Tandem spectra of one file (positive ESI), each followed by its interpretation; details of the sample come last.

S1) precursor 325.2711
81.070:48[C6H9+] 95.084:65[C7H11+] 135.114:23 147.116:32[C11H15+] 161.131:40[C12H17+] 261.217:36[C18H29O+ (loss of C2H8O2)] 279.228:100[C18H31O2+ (loss of C2H6O)] 280.233:31 307.257:27 325.270:53[C20H37O3+ precursor]
Annotation?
Composition C20H37O3+; not identified further. Likely class: Fatty Acyls. Retention 474 s.

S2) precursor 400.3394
85.027:31[C4H5O2+] 86.031:4 101.091:4 135.109:4 144.102:4 299.158:5 341.267:11[C20H37O4+ (loss of C3H9N)] 349.131:3 380.840:3 400.341:100[C23H46NO4+ precursor]
Best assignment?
acylcarnitine; CAR 16:0; C23H45NO4; [M+H]+. Retention 477 s.

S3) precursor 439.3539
95.084:9[C7H11+] 135.115:9[C10H15+] 149.131:8[C11H17+] 161.131:9[C12H17+] 201.163:8[C15H21+] 245.187:8[C17H25O+] 273.218:10[C19H29O+] 421.345:19[C30H45O+ (loss of H2O)] 437.346:9 439.355:100[C30H47O2+ precursor]
What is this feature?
Composition C30H47O2+; not identified further. Retention 478 s.

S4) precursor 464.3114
155.008:4[C3H8O5P+] 173.018:2[C3H10O6P+] 292.297:22[C20H38N+] 293.299:6 310.307:9[C20H40NO+] 313.271:5[C19H37O3+] 390.275:3[C20H41NO4P+ (loss of C3H6O2)] 446.299:4[C23H45NO5P+ (loss of H2O)] 449.263:3 464.312:100[C23H47NO6P+ precursor]
What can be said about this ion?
C23H47NO6P+; most likely C23H46NO6P as [M+H]+. No structure assigned. Likely class: Glycerophospholipids. Retention 478 s.
Candidates for C23H46NO6P [M+H]+, with the chance of each: CCCCCC=CCC=CCCCCCCCCNCCOP(=O)(O)OCC(O)CO (in silico): 14% | not listed: 86%

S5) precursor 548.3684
86.095:7[C5H12N+] 104.105:15[C5H14NO+] 145.088:6 184.071:81[C5H15NO4P+] 185.074:7 192.961:5 337.267:6 423.285:5[C21H44O6P+] 536.266:6 548.367:100[C28H55NO7P+ precursor]
What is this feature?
Fragments are those of a lysophosphatidylcholine. Mass fits LPC 20:2, C28H54NO7P, as [M+H]+. The chain is known only by its carbons and double bonds. Retention 484 s.

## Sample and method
Source: Mus musculus
MS platform: maXis
Preparation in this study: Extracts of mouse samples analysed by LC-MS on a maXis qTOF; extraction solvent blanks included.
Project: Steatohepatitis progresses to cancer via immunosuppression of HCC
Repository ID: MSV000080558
